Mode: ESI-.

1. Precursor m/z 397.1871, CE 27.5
• 397.187 100 = C20H29O8- (precursor)
• 235.134 12
• 226.145 7
• 217.124 91 = C14H17O2-
• 191.144 16
• 179.057 7 = C6H11O6-
• 173.134 99 = C13H17-
• 161.045 5 = C6H9O5-
• 135.081 8
• 119.035 18 = C4H7O4-
• 113.024 21 = C5H5O3-
• 101.024 25 = C4H5O3-
• 95.014 4 = C5H3O2-
• 89.024 44 = C3H5O3-
• 85.029 9 = C4H5O2-
• 83.014 4 = C4H3O2-
• 73.029 4 = C3H5O2-
• 71.014 42 = C3H3O2-
• 59.014 65 = C2H3O2-
Annotation: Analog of Benzenepentanoic acid, beta-(hexopyranosyloxy)- (O=C(O)CC(CCc1ccccc1)OC1OC(CO)C(O)C(O)C1O); mass difference +42.0470, +C3H6. So [M-H]- of C20H30O8. The link is tentative.

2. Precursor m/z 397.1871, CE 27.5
• 397.186 75 = C20H29O8- (precursor)
• 353.197 65 = C19H29O6- loss of CO2
• 325.204 2
• 309.208 27 = C18H29O4- loss of C2O4
• 291.197 23 = C18H27O3-
• 281.213 12 = C17H29O3-
• 273.187 7 = C18H25O2-
• 265.144 18 = C15H21O4-
• 251.201 8 = C16H27O2-
• 247.135 3
• 223.171 12 = C14H23O2-
• 221.155 10 = C14H21O2-
• 113.024 100 = C5H5O3-
• 87.045 8 = C4H7O2-
• 85.029 3
• 71.014 2
• 59.014 10 = C2H3O2-
• 58.006 8
Annotation: C20H29O8-; most likely C20H30O8 as [M-H]-. No structure assigned. Confidence 0.97.

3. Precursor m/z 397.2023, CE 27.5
• 397.203 100 = C24H29O5- (precursor)
• 353.212 27 = C23H29O3- loss of CO2
• 325.218 34 = C22H29O2- loss of C2O3
• 297.224 1
• 288.225 1
• 279.232 1
• 256.147 8 = C17H20O2-•
• 254.131 2
• 241.123 1
• 241.088 9 = C15H13O3-
• 229.087 25 = C14H13O3-
• 215.071 2 = C13H11O3-
• 214.101 1
• 213.092 6 = C14H13O2-
• 203.108 7 = C13H15O2-
• 201.092 9 = C13H13O2-
• 199.077 2 = C13H11O2-
• 188.084 8 = C12H12O2-•
• 187.077 2 = C12H11O2-
• 173.060 2 = C11H9O2-
• 172.053 2
• 160.054 1
• 159.044 1
• 147.045 1
• 116.929 2
• 64.065 1
• 56.906 1
• 53.921 1
Annotation: C24H29O5-; most likely C24H30O5 as [M-H]-. No structure assigned. Confidence 0.99.

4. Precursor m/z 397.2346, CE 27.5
• 354.800 2
• 338.133 2
• 337.214 57 = C18H29N2O4- loss of C2H4O2
• 310.380 2
• 59.014 100 = C2H3O2-
• 58.030 4 = C2H4NO-
Annotation: The ion is C20H33N2O6-. Confidence 0.94.

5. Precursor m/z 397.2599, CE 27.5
• 397.260 69 = C22H37O6- (precursor)
• 295.183 2
• 283.192 60 = C16H27O4-
• 245.140 9 = C12H21O5-
• 241.181 100 = C14H25O3-
• 229.144 18 = C12H21O4-
• 227.129 6 = C12H19O4-
• 211.134 68 = C12H19O3-
• 199.135 2
• 183.139 14 = C11H19O2-
• 169.123 65 = C10H17O2-
• 167.145 22 = C11H19O-
• 131.071 36 = C6H11O3-
• 127.113 7 = C8H15O-
• 116.928 7
• 100.934 2
• 99.926 2
• 85.066 4
• 71.050 9 = C4H7O-
Annotation: C22H37O6-; most likely C22H38O6 as [M-H]-. No structure assigned. Confidence 0.96.

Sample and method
Source given for the study: Coptis chinensis
Acquired on: Q Exactive
Title: Reference metabolome of Coptis chinensis, several tissues, redundant spectra removed
